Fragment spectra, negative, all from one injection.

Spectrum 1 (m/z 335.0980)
59.0138 | 100 "C2H3O2-"
71.0138 | 58 "C3H3O2-"
89.0243 | 56 "C3H5O3-"
115.9203 | 42
101.0241 | 38 "C4H5O3-"
119.0345 | 25 "C4H7O4-"
113.0242 | 17 "C5H5O3-"
85.0295 | 15 "C4H5O2-"
116.9286 | 10
99.9258 | 9
173.0813 | 9 "C8H13O4-"
155.0712 | 8 "C8H11O3-"
117.9190 | 7
179.0561 | 7 "C6H11O6-"
73.0294 | 6 "C3H5O2-"
98.0178 | 5
214.0606 | 5
229.0979 | 5
91.8827 | 5
Assignment: Ion C13H19O10-, likely [M-H]- of C13H20O10; structure open. (p = 0.94).

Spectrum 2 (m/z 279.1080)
59.0137 | 100 "C2H3O2-"
89.0243 | 63 "C3H5O3-"
279.1078 | 56 "C11H19O8- (precursor)"
71.0138 | 44 "C3H3O2-"
101.0242 | 32 "C4H5O3-"
119.0348 | 28 "C4H7O4-"
113.0243 | 18 "C5H5O3-"
85.0295 | 10 "C4H5O2-"
99.0449 | 4 "C5H7O2-"
58.0059 | 4
72.9929 | 4
95.0135 | 3
131.0347 | 3
87.0086 | 3
117.0553 | 3
57.0344 | 3
179.0545 | 2
161.0450 | 2
99.9255 | 2
149.0458 | 2
83.0137 | 2
143.0343 | 2
55.0187 | 1
102.0273 | 1
115.9202 | 1
125.0241 | 1
90.9973 | 1
Assignment: Ion C11H19O8-, likely [M-H]- of C11H20O8; structure open. (p = 0.98).

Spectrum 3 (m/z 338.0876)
132.0451 | 100 "C8H6NO-"
176.0348 | 94 "C9H6NO3-"
131.0375 | 35 "C8H5NO-•"
216.9875 | 30
338.0866 | 23 "C15H16NO8- (precursor)"
99.9258 | 19
175.0270 | 15 "C9H5NO3-•"
189.8515 | 14
115.9206 | 10
116.9284 | 10
197.1795 | 9
68.0966 | 9
85.0119 | 8
71.0135 | 8 "C3H3O2-"
Assignment: Ion C15H16NO8-, likely [M-H]- of C15H17NO8; structure open. (p = 0.95).

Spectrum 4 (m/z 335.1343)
59.0138 | 100 "C2H3O2-"
335.1347 | 84 "C14H23O9- (precursor)"
71.0138 | 51 "C3H3O2-"
89.0243 | 49 "C3H5O3-"
101.0242 | 35 "C4H5O3-"
119.0349 | 28 "C4H7O4-"
113.0242 | 20 "C5H5O3-"
115.9208 | 18
85.0293 | 14 "C4H5O2-"
116.9283 | 11
155.0710 | 8 "C8H11O3-"
179.0561 | 6 "C6H11O6-"
173.0810 | 6 "C8H13O4-"
72.9928 | 6 "C2HO3-"
99.9258 | 5
161.0456 | 5 "C6H9O5-"
149.0452 | 4 "C5H9O5-"
87.0086 | 4
58.0059 | 4
290.9955 | 4
73.0294 | 4
111.0812 | 4
117.9194 | 4
287.9535 | 3
95.0139 | 3
Assignment: The ion is C14H23O9-. (p = 1.00).

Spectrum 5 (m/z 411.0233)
96.9601 | 100 "HO4S-"
241.0021 | 68 "C6H9O8S-"
411.0240 | 44 "C13H15O13S- (precursor)"
169.0141 | 23 "C7H5O5-"
135.0452 | 19 "C8H7O2-"
125.0242 | 15 "C6H5O3-"
98.9559 | 14
291.1471 | 12
243.0003 | 10
138.9706 | 8 "C2H3O5S-"
218.2334 | 5
59.0137 | 5 "C2H3O2-"
409.4540 | 4
191.0562 | 4
90.8661 | 4
112.0386 | 3
Assignment: The ion is C13H15O13S-. (p = 1.00).

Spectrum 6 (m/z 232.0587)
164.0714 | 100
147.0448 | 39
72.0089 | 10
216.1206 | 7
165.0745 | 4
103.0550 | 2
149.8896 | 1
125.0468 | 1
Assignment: Unknown.

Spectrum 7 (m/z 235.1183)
235.1183 | 100 "C10H19O6- (precursor)"
145.0869 | 87 "C7H13O3- (loss of C3H6O3)"
217.1076 | 26 "C10H17O5- (loss of H2O)"
125.0604 | 12 "C7H9O2-"
153.0918 | 12 "C9H13O2- (loss of CH6O4)"
71.0137 | 9 "C3H3O2-"
135.0449 | 9 "C8H7O2-"
83.0137 | 9 "C4H3O2-"
123.0809 | 8 "C8H11O-"
115.0763 | 7 "C6H11O2-"
85.0657 | 7 "C5H9O-"
127.0755 | 6 "C7H11O2-"
109.0655 | 6 "C7H9O-"
144.0455 | 5
87.0086 | 5 "C3H3O3-"
72.9930 | 5 "C2HO3-"
135.0817 | 5 "C9H11O-"
97.0667 | 4
162.8936 | 4
87.0449 | 4 "C4H7O2-"
60.0906 | 3
222.7926 | 3
Assignment: The ion is C10H19O6-. (p = 0.99).
Structure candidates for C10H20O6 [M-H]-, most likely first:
1-butylcyclohexane-1,2,3,4,5,6-hexol, CCCCC1(O)C(O)C(O)C(O)C(O)C1O (25%)
O=C(O)C(O)CC(O)C(O)CCCCCO (in silico) (4%)
6-[(1S)-1-hydroxypentyl]oxane-2,3,4,5-tetrol, CCCCC(O)C1OC(O)C(O)C(O)C1O (4%)
CCCCC(O)C1(O)OCC(O)C(O)C1O (4%)
not listed (63%)

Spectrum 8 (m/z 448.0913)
124.0071 | 100 "C2H6NO3S-"
448.0917 | 45 "C17H22NO11S- (precursor)"
79.9572 | 13
286.0383 | 12 "C11H12NO6S-"
285.0312 | 4
80.9652 | 3
219.0513 | 2
116.9284 | 2
96.9598 | 1
99.9260 | 1
Assignment: C17H22NO11S- fits the precursor and fragments; [M-H]- of C17H23NO11S. Structure not assigned.

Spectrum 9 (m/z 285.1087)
285.1082 | 100 "C12H17N2O6- (precursor)"
155.1186 | 81 "C8H15N2O-"
156.0661 | 71 "C7H10NO3-"
267.0976 | 67 "C12H15N2O5- (loss of H2O)"
128.0351 | 66 "C5H6NO3-"
113.0717 | 58 "C5H9N2O-"
199.1081 | 51 "C9H15N2O3- (loss of C3H2O3)"
114.0558 | 33 "C5H8NO2-"
217.1243 | 33
241.1194 | 28 "C11H17N2O4- (loss of CO2)"
115.9203 | 26
99.9257 | 24
116.9285 | 19
102.0559 | 18 "C4H8NO2-"
243.1185 | 10
84.0453 | 10 "C4H6NO-"
132.9671 | 9
Assignment: Ion C12H17N2O6-, likely [M-H]- of C12H18N2O6; structure open. Class: Carboxylic acids and derivatives. (p = 0.94).
Structure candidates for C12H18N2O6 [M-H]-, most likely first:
CC(=O)N1CCCC1C(=O)NC(CCC(=O)O)C(=O)O (in silico) (19%)
not listed (81%)

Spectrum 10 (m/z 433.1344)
89.0244 | 100 "C3H5O3-"
71.0138 | 84 "C3H3O2-"
59.0138 | 76 "C2H3O2-"
125.0243 | 59 "C6H5O3-"
233.0662 | 42 "C9H13O7-"
139.0398 | 37 "C7H7O3-"
124.0164 | 37 "C6H4O3-•"
293.0878 | 35 "C11H17O9-"
99.0086 | 18 "C4H3O3-"
101.0242 | 17 "C4H5O3-"
73.0294 | 15 "C3H5O2-"
85.0293 | 15 "C4H5O2-"
97.0294 | 14 "C5H5O2-"
131.0348 | 14 "C5H7O4-"
433.1357 | 13 "C18H25O12- (precursor)"
149.0453 | 13 "C5H9O5-"
69.0346 | 9 "C4H5O-"
113.0244 | 8 "C5H5O3-"
191.0562 | 8 "C7H11O6-"
115.0400 | 8 "C5H7O3-"
123.0084 | 7
161.0460 | 7 "C6H9O5-"
58.0059 | 5
83.0137 | 5 "C4H3O2-"
81.0345 | 4 "C5H5O-"
143.0342 | 4 "C6H7O4-"
72.9930 | 4 "C2HO3-"
138.0319 | 4
Assignment: The ion is C18H25O12-. (p = 1.00).

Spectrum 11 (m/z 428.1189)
266.0665 | 100 "C12H12NO6-"
161.0242 | 94 "C9H5O3-"
135.0451 | 77 "C8H7O2-"
428.1193 | 76 "C18H22NO11- (precursor)"
130.0146 | 49 "C4H4NO4-"
104.0352 | 38 "C3H6NO3-"
133.0289 | 10 "C8H5O2-"
96.9597 | 8
99.0086 | 6 "C4H3O3-"
124.0764 | 6 "C7H10NO-"
178.0501 | 4 "C9H8NO3-"
100.0037 | 4
167.0825 | 4
258.9993 | 3
86.0242 | 3
185.9880 | 3
331.3797 | 3
254.8963 | 3
99.0733 | 3
Assignment: Ion C18H22NO11-, likely [M-H]- of C18H23NO11; structure open. (p = 0.98).

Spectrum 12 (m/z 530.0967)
191.0556 | 100
530.0957 | 28 "C23H13FN9O6- (precursor)"
512.0876 | 17 "C23H11FN9O5- (loss of H2O)"
353.0897 | 9
85.0293 | 8
219.0103 | 7
93.0343 | 7 "C6H5O-"
216.0673 | 6
161.0240 | 6 "C9H5O3-"
319.7654 | 6
173.0455 | 5
242.0465 | 5
419.2569 | 5
68.9257 | 5
143.9503 | 4
57.9235 | 4
Assignment: Formula C23H14FN9O6 ([M-H]-), rings plus double bonds: 21. No structure assigned.

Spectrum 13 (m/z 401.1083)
295.0817 | 100 "C14H15O7-"
401.1082 | 96 "C17H21O11- (precursor)"
265.0712 | 75 "C13H13O6-"
87.0087 | 68 "C3H3O3-"
277.0708 | 37 "C14H13O6-"
179.0712 | 37 "C10H11O3-"
191.0342 | 25 "C10H7O4-"
163.0400 | 24 "C9H7O3-"
355.1031 | 23 "C16H19O9- (loss of CH2O2)"
178.0637 | 21 "C10H10O3-•"
164.0476 | 18 "C9H8O3-•"
176.0476 | 15 "C10H8O3-•"
262.0481 | 14 "C13H10O6-•"
181.0499 | 12 "C9H9O4-"
194.0585 | 11 "C10H10O4-•"
179.0354 | 11 "C9H7O4-"
161.0241 | 10 "C9H5O3-"
209.0812 | 10 "C11H13O4-"
193.0511 | 9 "C10H9O4-"
206.0583 | 9
166.0268 | 8
205.0501 | 8 "C11H9O4-"
221.0815 | 7 "C12H13O4-"
85.0293 | 7 "C4H5O2-"
203.0353 | 7 "C11H7O4-"
247.0256 | 7
218.0585 | 7
249.0756 | 7 "C13H13O5-"
Assignment: The ion is C17H21O11-. (p = 0.98).

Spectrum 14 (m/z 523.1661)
85.0293 | 100 "C4H5O2-"
113.0241 | 76 "C5H5O3-"
151.0396 | 61 "C8H7O3-"
71.0137 | 47 "C3H3O2-"
59.0137 | 38 "C2H3O2-"
181.0503 | 36 "C9H9O4-"
89.0243 | 34 "C3H5O3-"
523.1662 | 30 "C21H31O15- (precursor)"
161.0450 | 29 "C6H9O5-"
163.0394 | 23 "C9H7O3-"
101.0242 | 20 "C4H5O3-"
199.0609 | 20 "C9H11O5-"
323.0986 | 19 "C12H19O10-"
135.0448 | 16 "C8H7O2-"
155.0346 | 15 "C7H7O4-"
361.1141 | 13 "C15H21O10-"
111.0447 | 13 "C6H7O2-"
179.0556 | 13 "C6H11O6-"
123.0446 | 12 "C7H7O2-"
119.0345 | 11 "C4H7O4-"
107.0499 | 10 "C7H7O-"
95.0138 | 10 "C5H3O2-"
143.0346 | 10 "C6H7O4-"
68.9981 | 10 "C3HO2-"
125.0239 | 9 "C6H5O3-"
93.0342 | 7 "C6H5O-"
81.0344 | 6 "C5H5O-"
137.0238 | 6 "C7H5O3-"
Assignment: The ion is C21H31O15-. Class: Organooxygen compounds. (p = 0.99).

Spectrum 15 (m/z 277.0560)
161.0453 | 100 "C6H9O5-"
99.0452 | 46 "C5H7O2-"
133.0141 | 39 "C4H5O5-"
57.0344 | 38 "C3H5O-"
71.0136 | 26 "C3H3O2-"
115.0033 | 22 "C4H3O4-"
101.0245 | 19 "C4H5O3-"
59.0139 | 12 "C2H3O2-"
78.9591 | 8
99.9259 | 8
128.0353 | 7
210.0344 | 5
149.9789 | 4
Assignment: Best ion formula, uncertain: C10H13O9-. (p = 0.79).

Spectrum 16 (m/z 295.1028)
295.1029 | 100 "C11H19O9- (precursor)"
59.0138 | 89 "C2H3O2-"
89.0243 | 50 "C3H5O3-"
71.0137 | 44 "C3H3O2-"
101.0242 | 29 "C4H5O3-"
119.0348 | 22 "C4H7O4-"
113.0242 | 18 "C5H5O3-"
85.0295 | 9 "C4H5O2-"
72.9930 | 5 "C2HO3-"
95.0137 | 3
179.0555 | 3
58.0059 | 3
143.0347 | 3
219.1461 | 2
131.0346 | 2
87.0085 | 2
133.0502 | 2
55.0188 | 2
149.0452 | 1
83.0139 | 1
161.0445 | 1
57.0344 | 1
Assignment: The ion is C11H19O9-. (p = 1.00).

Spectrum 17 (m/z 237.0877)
139.0272 | 100 "C6H5NO3-•"
138.0193 | 81 "C6H4NO3- (loss of C5H9NO)"
222.0642 | 38 "C10H10N2O4-•"
150.0191 | 20 "C7H4NO3- (loss of C4H9NO)"
237.0882 | 8 "C11H13N2O4- (precursor)"
216.8291 | 6
164.0348 | 5 "C8H6NO3- (loss of C3H7NO)"
162.0555 | 5 "C9H8NO2- (loss of C2H5NO2)"
124.0164 | 4
122.0242 | 4
205.0613 | 4
137.0244 | 3
140.0303 | 3
116.9289 | 2
123.0318 | 2
123.0080 | 2
187.0515 | 2
99.9258 | 2
223.0659 | 2
152.0344 | 2
178.1468 | 1
Assignment: Ion C11H13N2O4-, likely [M-H]- of C11H14N2O4; structure open. (p = 0.99).

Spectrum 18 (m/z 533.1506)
209.0453 | 100 "C10H9O5-"
239.0558 | 65 "C11H11O6-"
533.1508 | 62 "C22H29O15- (precursor)"
167.0348 | 44 "C8H7O4-"
293.0663 | 32 "C14H13O7-"
125.0243 | 30 "C6H5O3-"
323.0768 | 27 "C15H15O8-"
123.0452 | 27 "C7H7O2-"
269.0662 | 25 "C12H13O7-"
413.1078 | 20 "C18H21O11-"
329.0874 | 16 "C14H17O9-"
197.0452 | 13 "C9H9O5-"
83.0138 | 12 "C4H3O2-"
179.0347 | 11 "C9H7O4-"
81.0345 | 10 "C5H5O-"
353.0872 | 9 "C16H17O9-"
137.0244 | 9 "C7H5O3-"
97.0293 | 7 "C5H5O2-"
449.1281 | 7 "C18H25O13- (loss of C4H4O2)"
151.0403 | 6 "C8H7O3-"
95.0502 | 5 "C6H7O-"
121.0294 | 5 "C7H5O2-"
395.0992 | 5
99.0450 | 5 "C5H7O2-"
165.0557 | 4 "C9H9O3-"
251.0555 | 4 "C12H11O6-"
139.0395 | 4 "C7H7O3-"
311.0772 | 4 "C14H15O8-"
Assignment: The ion is C22H29O15-. Class: Organooxygen compounds. (p = 1.00).

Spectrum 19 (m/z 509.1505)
293.0878 | 100 "C11H17O9-"
89.0242 | 79 "C3H5O3-"
59.0138 | 68 "C2H3O2-"
265.0324 | 66
71.0137 | 64 "C3H3O2-"
233.0668 | 39 "C9H13O7-"
125.0238 | 35 "C6H5O3-"
111.0083 | 28 "C5H3O3-"
218.9728 | 27
206.9731 | 27
93.0342 | 25 "C6H5O-"
463.1482 | 22
139.0033 | 17
99.0083 | 16 "C4H3O3-"
149.0454 | 16 "C5H9O5-"
465.0477 | 14
113.0243 | 13 "C5H5O3-"
224.9820 | 12
131.0354 | 12 "C5H7O4-"
263.9807 | 12
87.0080 | 12 "C3H3O3-"
73.0291 | 11 "C3H5O2-"
234.9663 | 11
154.0275 | 10 "C7H6O4-•"
191.0539 | 10
101.0241 | 10 "C4H5O3-"
151.9432 | 9
401.4086 | 9
Assignment: Ion C20H29O15-, likely [M+HCOO]- of C19H28O13; structure open. (p = 0.81).

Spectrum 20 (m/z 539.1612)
151.0396 | 100 "C8H7O3-"
85.0295 | 96 "C4H5O2-"
181.0499 | 75 "C9H9O4-"
199.0613 | 68 "C9H11O5-"
149.0453 | 56 "C5H9O5-"
89.0242 | 52 "C3H5O3-"
96.9597 | 51
59.0138 | 39 "C2H3O2-"
101.0242 | 35 "C4H5O3-"
163.0396 | 35 "C9H7O3-"
493.1509 | 35
155.0346 | 34 "C7H7O4-"
71.0137 | 32 "C3H3O2-"
191.0554 | 23 "C7H11O6-"
131.0339 | 22 "C5H7O4-"
135.0452 | 21 "C8H7O2-"
475.1880 | 19
370.8064 | 17
250.1567 | 17 "C15H22O3-•"
96.0238 | 17
122.8525 | 17
162.0056 | 17
125.0243 | 16 "C6H5O3-"
98.0231 | 16
68.9981 | 15 "C3HO2-"
85.8939 | 15
Assignment: Ion C21H31O16-, likely [M+HCOO]- of C20H30O14; structure open. (p = 0.99).
Structure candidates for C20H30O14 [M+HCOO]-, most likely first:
OCC12OC1C(O)C1C=COC(OC3OC(COC4OCC(O)C(O)C4O)C(O)C(O)C3O)C12 (in silico) (13%)
not listed (87%)
